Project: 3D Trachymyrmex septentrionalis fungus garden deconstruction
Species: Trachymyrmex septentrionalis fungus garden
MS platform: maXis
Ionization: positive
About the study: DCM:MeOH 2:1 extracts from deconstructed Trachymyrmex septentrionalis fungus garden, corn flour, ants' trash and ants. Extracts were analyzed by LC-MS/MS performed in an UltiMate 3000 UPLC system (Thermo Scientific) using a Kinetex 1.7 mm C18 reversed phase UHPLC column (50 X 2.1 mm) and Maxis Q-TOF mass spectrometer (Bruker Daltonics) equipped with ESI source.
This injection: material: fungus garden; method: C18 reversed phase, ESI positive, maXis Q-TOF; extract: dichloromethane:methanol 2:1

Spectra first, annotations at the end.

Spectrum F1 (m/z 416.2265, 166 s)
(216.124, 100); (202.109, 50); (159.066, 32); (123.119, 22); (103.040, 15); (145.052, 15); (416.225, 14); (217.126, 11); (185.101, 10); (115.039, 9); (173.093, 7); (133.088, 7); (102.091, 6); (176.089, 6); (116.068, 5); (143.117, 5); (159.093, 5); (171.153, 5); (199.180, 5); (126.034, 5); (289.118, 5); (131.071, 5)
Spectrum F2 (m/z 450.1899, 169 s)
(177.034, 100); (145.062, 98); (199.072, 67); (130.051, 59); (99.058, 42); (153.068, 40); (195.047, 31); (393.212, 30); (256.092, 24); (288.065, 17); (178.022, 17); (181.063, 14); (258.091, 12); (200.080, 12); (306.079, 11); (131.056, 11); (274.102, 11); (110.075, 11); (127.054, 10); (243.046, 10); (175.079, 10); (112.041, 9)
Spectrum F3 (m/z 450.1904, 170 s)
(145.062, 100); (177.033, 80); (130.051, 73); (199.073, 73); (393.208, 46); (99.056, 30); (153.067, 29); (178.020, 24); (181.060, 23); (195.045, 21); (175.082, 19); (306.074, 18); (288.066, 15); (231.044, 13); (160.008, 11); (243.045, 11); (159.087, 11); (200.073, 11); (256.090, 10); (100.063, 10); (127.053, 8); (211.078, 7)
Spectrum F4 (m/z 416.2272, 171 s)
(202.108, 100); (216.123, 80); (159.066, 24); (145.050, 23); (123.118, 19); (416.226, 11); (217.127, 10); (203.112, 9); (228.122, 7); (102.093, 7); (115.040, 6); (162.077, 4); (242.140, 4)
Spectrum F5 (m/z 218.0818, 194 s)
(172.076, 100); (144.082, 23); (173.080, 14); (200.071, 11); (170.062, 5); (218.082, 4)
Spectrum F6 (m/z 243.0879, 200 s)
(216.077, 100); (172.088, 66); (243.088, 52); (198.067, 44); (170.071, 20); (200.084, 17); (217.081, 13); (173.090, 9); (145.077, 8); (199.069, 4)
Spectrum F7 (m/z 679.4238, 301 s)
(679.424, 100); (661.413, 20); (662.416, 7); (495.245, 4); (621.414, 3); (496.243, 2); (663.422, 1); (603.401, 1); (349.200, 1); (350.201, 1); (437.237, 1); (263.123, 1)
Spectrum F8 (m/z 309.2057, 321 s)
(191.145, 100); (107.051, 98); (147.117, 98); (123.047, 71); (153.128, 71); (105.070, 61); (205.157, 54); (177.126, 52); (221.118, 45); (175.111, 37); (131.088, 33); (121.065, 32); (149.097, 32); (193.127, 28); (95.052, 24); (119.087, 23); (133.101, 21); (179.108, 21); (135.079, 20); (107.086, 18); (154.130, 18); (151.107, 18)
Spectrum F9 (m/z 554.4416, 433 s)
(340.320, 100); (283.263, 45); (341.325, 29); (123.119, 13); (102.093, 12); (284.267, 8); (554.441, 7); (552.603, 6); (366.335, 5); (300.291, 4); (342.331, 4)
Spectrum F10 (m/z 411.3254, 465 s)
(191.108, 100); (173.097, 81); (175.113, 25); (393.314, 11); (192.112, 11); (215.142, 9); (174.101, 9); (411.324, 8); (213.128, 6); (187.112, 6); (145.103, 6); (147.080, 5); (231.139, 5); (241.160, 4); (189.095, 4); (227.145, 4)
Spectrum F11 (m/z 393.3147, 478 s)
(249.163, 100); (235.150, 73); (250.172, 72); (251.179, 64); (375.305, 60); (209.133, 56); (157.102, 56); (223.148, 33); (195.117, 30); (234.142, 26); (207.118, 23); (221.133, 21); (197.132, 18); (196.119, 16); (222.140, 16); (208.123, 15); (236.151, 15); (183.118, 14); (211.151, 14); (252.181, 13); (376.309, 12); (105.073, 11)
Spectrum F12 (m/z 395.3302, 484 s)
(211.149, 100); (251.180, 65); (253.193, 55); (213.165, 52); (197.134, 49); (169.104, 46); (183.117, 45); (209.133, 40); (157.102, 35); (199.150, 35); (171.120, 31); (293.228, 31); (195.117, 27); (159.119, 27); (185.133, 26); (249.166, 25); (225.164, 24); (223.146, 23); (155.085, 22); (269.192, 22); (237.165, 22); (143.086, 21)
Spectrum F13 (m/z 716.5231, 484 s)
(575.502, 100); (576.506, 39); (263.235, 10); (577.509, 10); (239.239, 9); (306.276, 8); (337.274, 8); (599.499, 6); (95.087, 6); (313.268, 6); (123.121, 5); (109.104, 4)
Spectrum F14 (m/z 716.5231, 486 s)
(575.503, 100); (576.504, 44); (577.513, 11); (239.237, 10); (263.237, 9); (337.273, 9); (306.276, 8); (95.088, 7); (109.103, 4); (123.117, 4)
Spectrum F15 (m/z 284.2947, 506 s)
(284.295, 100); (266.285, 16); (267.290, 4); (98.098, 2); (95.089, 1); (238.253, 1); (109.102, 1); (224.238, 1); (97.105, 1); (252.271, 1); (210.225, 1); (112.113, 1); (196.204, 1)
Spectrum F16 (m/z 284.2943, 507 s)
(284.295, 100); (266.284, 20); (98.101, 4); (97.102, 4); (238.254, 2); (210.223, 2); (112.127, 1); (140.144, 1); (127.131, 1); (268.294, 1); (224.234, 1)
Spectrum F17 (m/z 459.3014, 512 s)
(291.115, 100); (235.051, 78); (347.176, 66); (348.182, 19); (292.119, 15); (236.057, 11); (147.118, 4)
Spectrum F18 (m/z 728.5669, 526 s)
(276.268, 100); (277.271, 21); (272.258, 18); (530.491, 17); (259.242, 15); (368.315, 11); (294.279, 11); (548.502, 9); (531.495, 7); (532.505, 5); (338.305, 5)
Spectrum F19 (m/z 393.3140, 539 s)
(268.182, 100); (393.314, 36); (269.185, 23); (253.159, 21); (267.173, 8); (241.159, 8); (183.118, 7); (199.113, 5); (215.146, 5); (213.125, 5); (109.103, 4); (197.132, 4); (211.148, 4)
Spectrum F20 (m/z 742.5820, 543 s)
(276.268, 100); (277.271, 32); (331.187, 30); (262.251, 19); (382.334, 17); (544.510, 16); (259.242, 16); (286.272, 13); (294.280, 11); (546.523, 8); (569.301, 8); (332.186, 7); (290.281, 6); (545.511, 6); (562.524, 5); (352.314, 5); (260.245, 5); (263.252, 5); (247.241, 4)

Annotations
F1 (416.2265): Likely formula C20H33NO8 ([M+H]+, ion C20H34NO8+).
Structure candidates for C20H33NO8 [M+H]+, most likely first: COC(=O)CCC(=O)OCCN1C(C)(C)CC(OC(=O)CCC(=O)O)CC1(C)C (in silico), p=17%; other, p=83%
Peaks: 102.091: C5H12NO+; 103.040: C4H7O3+; 115.039: C5H7O3+; 131.071: C6H11O3+; 145.052: C9H7NO+•; 159.066: C7H11O4+; 202.109: C9H16NO4+; 216.124: C10H18NO4+; 416.225: C20H34NO8+ (precursor)
F2 (450.1899): Likely formula C18H31N3O8S ([M+H]+, ion C18H32N3O8S+). Class: Carboxylic acids and derivatives. (p = 0.97).
Peaks: 112.041: C5H6NO2+; 127.054: C10H7+; 130.051: C5H8NO3+; 145.062: C5H9N2O3+; 175.079: C8H15O2S+; 195.047: C8H9N3OS+•; 199.072: C8H11N2O4+; 200.080: C8H12N2O4+•; 258.091: C10H16N3O3S+; 274.102: C16H18O2S+•; 288.065: C10H14N3O5S+; 306.079: C15H16NO4S+
F3 (450.1904): Likely formula C18H31N3O8S ([M+H]+, ion C18H32N3O8S+). Class: Carboxylic acids and derivatives.
Peaks: 99.056: C4H7N2O+; 130.051: C5H8NO3+; 145.062: C5H9N2O3+; 153.067: C7H9N2O2+; 160.008: C5H6NO3S+; 178.020: C8H6N2OS+•; 181.060: C8H9N2O3+; 199.073: C8H11N2O4+; 288.066: C10H14N3O5S+
F4 (416.2272): Likely formula C20H33NO8 ([M+H]+, ion C20H34NO8+). (p = 0.97).
Structure candidates for C20H33NO8 [M+H]+, most likely first: COC(=O)CCC(=O)OCCN1C(C)(C)CC(OC(=O)CCC(=O)O)CC1(C)C (in silico), p=17%; other, p=83%
Peaks: 115.040: C5H7O3+; 123.118: C9H15+; 145.050: C6H9O4+; 159.066: C7H11O4+; 162.077: C6H12NO4+; 202.108: C9H16NO4+; 216.123: C10H18NO4+; 228.122: C11H18NO4+; 242.140: C12H20NO4+; 416.226: C20H34NO8+ (precursor)
F5 (218.0818): Likely formula C12H11NO3 ([M+H]+, ion C12H12NO3+). (p = 0.94).
Peaks: 144.082: C10H10N+ (C2H2O3 lost); 170.062: C11H8NO+ (CH4O2 lost); 172.076: C11H10NO+ (CH2O2 lost); 200.071: C12H10NO2+ (H2O lost); 218.082: C12H12NO3+ (precursor)
F6 (243.0879): [M+H]+, C12H10N4O2, Cc1cc2nc3nc(O)nc(O)c3nc2cc1C, lumichrome [level 2]. (Organoheterocyclic compounds / Pteridines and derivatives).
Peaks: 145.077: C9H9N2+ (C3H2N2O2 lost); 170.071: C10H8N3+ (C2H3NO2 lost); 172.088: C10H10N3+ (C2HNO2 lost); 198.067: C11H8N3O+ (CH3NO lost); 216.077: C11H10N3O2+ (HCN lost); 243.088: C12H11N4O2+ (precursor)
F7 (679.4238): Unassigned.
F8 (309.2057): Ion formula C18H29O4+; adduct and structure open.
Peaks: 105.070: C8H9+; 107.086: C8H11+; 121.065: C8H9O+; 133.101: C10H13+; 147.117: C11H15+; 149.097: C10H13O+; 153.128: C10H17O+; 175.111: C12H15O+; 179.108: C11H15O2+; 191.145: C13H19O+; 221.118: C13H17O3+ (C5H12O lost)
F9 (554.4416): Ion formula C32H60NO6+; adduct and structure open. Class: Fatty Acyls. (p = 0.96).
Peaks: 102.093: C5H12NO+; 283.263: C18H35O2+; 300.291: C18H38NO2+; 340.320: C21H42NO2+; 554.441: C32H60NO6+ (precursor)
F10 (411.3254): Ion formula C28H43O2+; adduct and structure open. Class: Steroids and steroid derivatives. (p = 1.00).
Peaks: 147.080: C10H11O+; 173.097: C12H13O+; 175.113: C12H15O+; 187.112: C13H15O+; 191.108: C12H15O2+; 213.128: C15H17O+; 227.145: C16H19O+; 231.139: C15H19O2+; 241.160: C17H21O+; 393.314: C28H41O+ (H2O lost); 411.324: C28H43O2+ (precursor)
F11 (393.3147): Best ion formula, uncertain: C28H41O+. (p = 0.86).
Peaks: 157.102: C12H13+; 183.118: C14H15+; 195.117: C15H15+; 197.132: C15H17+; 207.118: C16H15+; 209.133: C16H17+; 221.133: C17H17+; 222.140: C17H18+•; 223.148: C17H19+; 234.142: C18H18+•; 235.150: C18H19+; 249.163: C19H21+; 250.172: C19H22+•; 251.179: C19H23+; 375.305: C28H39+ (H2O lost)
F12 (395.3302): Ion formula C28H43O+; adduct and structure open. Class: Steroids and steroid derivatives. (p = 1.00).
Structure candidates, most likely first: Cerevisterol, CC(C)C(C)C=CC(C)C1CCC2C3=CC(O)C4(O)CC(O)CCC4(C)C3CCC21C as [M+H-2H2O]+, p=22%; ergosta-5,7,22,24(28)-tetraen-3beta-ol, C=C(C=CC(C)C1CCC2C3=CC=C4CC(O)CCC4(C)C3CCC21C)C(C)C as [M+H]+, p=14%; 2beta,3beta,12alpha-trihydroxyergosta-7,22-diene, CC(C)C(C)C=CC(C)C1CCC2C3=CCC4CC(O)C(O)CC4(C)C3CC(O)C21C as [M+H-2H2O]+, p=6%; other, p=58%
Peaks: 143.086: C11H11+; 155.085: C12H11+; 157.102: C12H13+; 183.117: C14H15+; 185.133: C14H17+; 195.117: C15H15+; 197.134: C15H17+; 209.133: C16H17+; 211.149: C16H19+; 213.165: C16H21+; 225.164: C17H21+; 237.165: C18H21+; 251.180: C19H23+; 269.192: C19H25O+; 293.228: C22H29+
F13 (716.5231): phosphatidylethanolamine; PE 34:2; C39H74NO8P; [M+H]+. Sum composition; the individual chains are not resolved.
Peaks: 239.239: C16H31O+; 337.274: C21H37O3+; 575.502: C37H67O4+
F14 (716.5231): Level 3: PE 34:2 | C39H74NO8P | [M+H]+.
Peaks: 123.117: C9H15+; 239.237: C16H31O+; 263.237: C18H31O+; 337.273: C21H37O3+; 575.503: C37H67O4+
F15 (284.2947): Likely formula C18H37NO ([M+H]+, ion C18H38NO+). (p = 0.98).
Structure candidates for C18H37NO [M+H]+, most likely first: N-octadecylidenehydroxylamine, CCCCCCCCCCCCCCCCCC=NO, p=32%; N-octadecan-2-ylidenehydroxylamine, CCCCCCCCCCCCCCCCC(C)=NO, p=13%; other, p=55%
Peaks: 109.102: C8H13+; 112.113: C7H14N+; 224.238: C15H30N+ (C3H8O lost); 238.253: C16H32N+ (C2H6O lost); 266.285: C18H36N+ (H2O lost); 284.295: C18H38NO+ (precursor)
F16 (284.2943): Likely formula C18H37NO ([M+H]+, ion C18H38NO+). (p = 0.94).
Structure candidates for C18H37NO [M+H]+, most likely first: N-octadecylidenehydroxylamine, CCCCCCCCCCCCCCCCCC=NO, p=32%; N-octadecan-2-ylidenehydroxylamine, CCCCCCCCCCCCCCCCC(C)=NO, p=13%; other, p=55%
Peaks: 97.102: C7H13+; 140.144: C9H18N+; 210.223: C14H28N+ (C4H10O lost); 238.254: C16H32N+ (C2H6O lost); 266.284: C18H36N+ (H2O lost); 284.295: C18H38NO+ (precursor)
F17 (459.3014): Likely formula C28H43O3P ([M+H]+, ion C28H44O3P+). Class: Benzene and substituted derivatives.
Structure candidates for C28H43O3P [M+H]+, most likely first: bis(2,4-ditert-butylphenyl) hydrogen phosphite, CC(C)(C)c1ccc(OP(O)Oc2ccc(C(C)(C)C)cc2C(C)(C)C)c(C(C)(C)C)c1, p=49%; bis(3,5-ditert-butylphenyl) hydrogen phosphite, CC(C)(C)c1cc(OP(O)Oc2cc(C(C)(C)C)cc(C(C)(C)C)c2)cc(C(C)(C)C)c1, p=3%; bis(3,4-ditert-butylphenyl) hydrogen phosphite, CC(C)(C)c1ccc(OP(O)Oc2ccc(C(C)(C)C)c(C(C)(C)C)c2)cc1C(C)(C)C, p=3%; other, p=45%
Peaks: 147.118: C11H15+; 235.051: C12H12O3P+; 291.115: C16H20O3P+; 347.176: C20H28O3P+
F18 (728.5669): [M+H]+ of HexCer 35:2;O3, C41H77NO9. (p = 0.96).
Peaks: 259.242: C19H31+; 272.258: C16H34NO2+; 276.268: C19H34N+; 294.279: C19H36NO+; 338.305: C21H40NO2+; 368.315: C22H42NO3+
F19 (393.3140): Precursor ion composition C28H41O+; no structure assigned.
Peaks: 183.118: C14H15+; 199.113: C14H15O+; 211.148: C16H19+; 241.159: C17H21O+; 253.159: C18H21O+; 268.182: C19H24O+•; 393.314: C28H41O+ (precursor)
F20 (742.5820): Likely formula C42H79NO9 ([M+H]+, ion C42H80NO9+). Class: Sphingolipids. (p = 0.90).
Peaks: 247.241: C18H31+; 259.242: C19H31+; 276.268: C19H34N+; 294.280: C19H36NO+; 332.186: C19H26NO4+; 382.334: C23H44NO3+; 544.510: C36H66NO2+; 546.523: C36H68NO2+; 562.524: C36H68NO3+
